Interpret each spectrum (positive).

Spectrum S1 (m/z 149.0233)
93.0334;3 C6H5O+,121.0286;23 C7H5O2+,121.0392;5,149.0233;100 C8H5O3+ (precursor)
Result: Ion formula C8H5O3+; adduct and structure open. RT 700 s. CE 30.

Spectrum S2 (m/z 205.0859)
149.0232;100 C8H5O3+
Result: Ion formula C12H13O3+; adduct and structure open. RT 703 s. CE 30.

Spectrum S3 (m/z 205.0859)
149.0233;100 C8H5O3+
Result: Ion formula C12H13O3+; adduct and structure open. RT 698 s. CE 30.

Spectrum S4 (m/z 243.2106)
81.0699;6 C6H9+,93.0698;3 C7H9+,95.0855;10 C7H11+,105.0699;3 C8H9+,107.0855;6 C8H11+,109.1011;8 C8H13+,119.0855;3 C9H11+,121.1011;6 C9H13+,133.1010;9 C10H13+,135.1167;14 C10H15+,147.1167;17 C11H15+,149.1324;6 C11H17+,159.1167;3 C12H15+,161.1324;15 C12H17+,173.1323;4 C13H17+,187.1480;7 C14H19+,201.1634;2 C15H21+,243.2105;100 C18H27+ (precursor)
Result: Ion formula C18H27+; adduct and structure open. RT 697 s. CE 30.

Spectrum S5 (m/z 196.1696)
81.0699;1 C6H9+,84.0445;1 C4H6NO+,95.0856;1 C7H11+,196.1695;100 C12H22NO+ (precursor)
Result: Ion formula C12H22NO+; adduct and structure open. RT 695 s. CE 30.

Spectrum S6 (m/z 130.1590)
74.0964;10 C4H12N+,88.1121;49 C5H14N+,130.1590;100 C8H20N+ (precursor)
Result: Ion formula C8H20N+; adduct and structure open. Class: Organonitrogen compounds. RT 703 s. CE 30.

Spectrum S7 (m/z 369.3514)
81.0699;14 C6H9+,83.0855;8 C6H11+,95.0855;17 C7H11+,97.1011;7 C7H13+,107.0856;6 C8H11+,109.1012;15 C8H13+,121.1013;7 C9H13+,123.1168;7 C9H15+,135.1167;19 C10H15+,147.1167;29 C11H15+,149.1327;12 C11H17+,161.1324;28 C12H17+,175.1484;12 C13H19+,189.1638;6 C14H21+,203.1798;7 C15H23+,215.1791;6 C16H23+,243.2110;8 C18H27+,369.3512;100 C27H45+ (precursor)
Result: Ion formula C27H45+; adduct and structure open. Class: Steroids and steroid derivatives. RT 703 s. CE 30.

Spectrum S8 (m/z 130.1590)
74.0964;10 C4H12N+,88.1121;49 C5H14N+,130.1590;100 C8H20N+ (precursor)
Result: Ion formula C8H20N+; adduct and structure open. Class: Organonitrogen compounds. RT 698 s. CE 30.

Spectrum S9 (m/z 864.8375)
71.0856;50 C5H11+,81.0699;7 C6H9+,83.0855;17 C6H11+,85.1012;43 C6H13+,95.0855;9 C7H11+,97.1012;14 C7H13+,99.1168;5 C7H15+,109.1011;5 C8H13+,111.1168;6 C8H15+,537.5236;9 C35H69O3+,563.5392;17 C37H71O3+,565.5551;46 C37H73O3+,577.5186;19,579.5341;6 C37H71O4+,591.5704;100 C39H75O3+,605.5488;5
Result: Ion C55H110NO5+, likely [M+NH4]+ of C55H106O5; structure open. RT 696 s. CE 30.

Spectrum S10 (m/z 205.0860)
149.0233;100 C8H5O3+
Result: Ion formula C12H13O3+; adduct and structure open. RT 701 s. CE 30.

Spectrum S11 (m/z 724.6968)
81.0699;10 C6H9+,83.0857;8 C6H11+,95.0855;14 C7H11+,97.1012;5 C7H13+,107.0858;5 C8H11+,109.1012;13 C8H13+,121.1012;7 C9H13+,123.1168;7 C9H15+,133.1010;6 C10H13+,135.1167;18 C10H15+,147.1168;25 C11H15+,149.1325;8 C11H17+,161.1325;23 C12H17+,175.1484;10 C13H19+,189.1634;6 C14H21+,215.1794;6 C16H23+,243.2108;7 C18H27+,369.3512;100 C27H45+
Result: Fragments are those of a cholesteryl ester. Mass fits CE 22:1, C49H86O2, as [M+NH4]+. RT 700 s. CE 30.

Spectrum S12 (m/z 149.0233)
93.0335;3 C6H5O+,111.0439;2,121.0283;21 C7H5O2+,121.0393;4,149.0233;100 C8H5O3+ (precursor)
Result: Ion formula C8H5O3+; adduct and structure open. RT 698 s. CE 30.

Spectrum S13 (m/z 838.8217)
71.0856;46 C5H11+,83.0855;4 C6H11+,85.1012;40 C6H13+,95.0856;6 C7H11+,99.1168;5 C7H15+,537.5237;19 C35H69O3+,551.5031;14,565.5550;100 C37H73O3+,579.5344;9
Result: Best ion formula, uncertain: C53H108NO5+. RT 696 s. CE 30.

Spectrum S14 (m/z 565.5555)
71.0856;100 C5H11+,81.0699;5 C6H9+,85.1012;91 C6H13+,95.0854;5 C7H11+,99.1170;12 C7H15+,127.1483;4 C9H19+,565.5550;91 C37H73O3+ (precursor)
Result: Precursor ion composition C37H73O3+; no structure assigned. Possibly an in-source product of S9. RT 699 s. CE 30.

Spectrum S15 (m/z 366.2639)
88.1121;100 C5H14N+
Result: Ion formula C21H36NO4+; adduct and structure open. RT 699 s. CE 30.

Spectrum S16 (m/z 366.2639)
88.1121;100 C5H14N+
Result: Ion formula C21H36NO4+; adduct and structure open. RT 697 s. CE 30.

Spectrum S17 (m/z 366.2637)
71.0857;5 C5H11+,88.1120;100 C5H14N+
Result: Ion formula C21H36NO4+; adduct and structure open. RT 704 s. CE 30.

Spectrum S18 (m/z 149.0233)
93.0334;3 C6H5O+,111.0438;2,121.0286;23 C7H5O2+,121.0393;4,149.0233;100 C8H5O3+ (precursor)
Result: Ion formula C8H5O3+; adduct and structure open. RT 703 s. CE 30.

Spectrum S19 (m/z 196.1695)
81.0696;1 C6H9+,84.0445;1 C4H6NO+,95.0854;1 C7H11+,196.1696;100 C12H22NO+ (precursor)
Result: Ion formula C12H22NO+; adduct and structure open. RT 698 s. CE 30.

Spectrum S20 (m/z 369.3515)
81.0700;17 C6H9+,83.0855;9 C6H11+,95.0855;19 C7H11+,97.1013;8 C7H13+,109.1012;20 C8H13+,121.1011;8 C9H13+,123.1168;8 C9H15+,133.1008;7 C10H13+,135.1168;19 C10H15+,147.1169;33 C11H15+,149.1326;13 C11H17+,161.1324;28 C12H17+,175.1482;11 C13H19+,189.1637;7 C14H21+,215.1792;8 C16H23+,243.2108;8 C18H27+,257.2257;6 C19H29+,369.3514;100 C27H45+ (precursor)
Result: Ion formula C27H45+; adduct and structure open. Class: Steroids and steroid derivatives. RT 701 s. CE 30.

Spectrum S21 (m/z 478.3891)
88.1121;100 C5H14N+
Result: Ion formula C29H52NO4+; adduct and structure open. Class: Steroids and steroid derivatives. RT 701 s. CE 30.

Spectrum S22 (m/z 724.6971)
81.0699;6 C6H9+,95.0855;8 C7H11+,109.1012;10 C8H13+,121.1011;4 C9H13+,123.1169;5 C9H15+,135.1169;11 C10H15+,147.1167;18 C11H15+,149.1325;7 C11H17+,161.1323;16 C12H17+,175.1483;9 C13H19+,189.1635;4 C14H21+,215.1792;4 C16H23+,243.2107;6 C18H27+,259.2425;5 C19H31+,369.3511;100 C27H45+
Result: Lipid: CE 22:1 (C49H86O2, [M+NH4]+). RT 703 s. CE 30.

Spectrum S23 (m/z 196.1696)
81.0697;1 C6H9+,84.0446;1 C4H6NO+,95.0856;1 C7H11+,196.1695;100 C12H22NO+ (precursor)
Result: Ion formula C12H22NO+; adduct and structure open. RT 703 s. CE 30.

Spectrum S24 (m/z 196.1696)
84.0446;1 C4H6NO+,95.0856;1 C7H11+,196.1695;100 C12H22NO+ (precursor)
Result: Ion formula C12H22NO+; adduct and structure open. RT 701 s. CE 30.

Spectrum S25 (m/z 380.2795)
85.1012;12 C6H13+,102.1277;100 C6H16N+
Result: Ion formula C22H38NO4+; adduct and structure open. RT 700 s. CE 30.

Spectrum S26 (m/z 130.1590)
74.0964;8 C4H12N+,88.1121;50 C5H14N+,130.1590;100 C8H20N+ (precursor)
Result: Ion formula C8H20N+; adduct and structure open. RT 700 s. CE 30.

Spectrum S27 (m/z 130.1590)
74.0964;11 C4H12N+,86.0964;2 C5H12N+,88.1121;47 C5H14N+,130.1590;100 C8H20N+ (precursor)
Result: Ion formula C8H20N+; adduct and structure open. Class: Organonitrogen compounds. RT 695 s. CE 30.

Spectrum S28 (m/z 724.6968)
81.0698;11 C6H9+,83.0855;7 C6H11+,95.0855;17 C7H11+,109.1011;17 C8H13+,121.1012;7 C9H13+,123.1168;8 C9H15+,133.1014;6 C10H13+,135.1168;16 C10H15+,147.1168;27 C11H15+,149.1322;10 C11H17+,161.1323;23 C12H17+,175.1480;11 C13H19+,189.1642;6 C14H21+,203.1791;5 C15H23+,215.1790;6 C16H23+,243.2103;7 C18H27+,259.2415;5 C19H31+,369.3512;100 C27H45+
Result: cholesteryl ester; CE 22:1; C49H86O2; [M+NH4]+. Double-bond position and branching are not determined. RT 698 s. CE 30.

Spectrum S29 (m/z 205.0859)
149.0233;100 C8H5O3+
Result: Ion formula C12H13O3+; adduct and structure open. RT 695 s. CE 30.

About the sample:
Source: Homo sapiens
Instrument: Thermo Q Exactive HF hybrid Orbitrap
Treatment: fatty acid supplementation
Material: iPSC-derived cardiomyocytes
Mass range: lowmz
Genotype: HADHA knockout
Method: reversed phase C18, positive mode
Time: 6 days
Data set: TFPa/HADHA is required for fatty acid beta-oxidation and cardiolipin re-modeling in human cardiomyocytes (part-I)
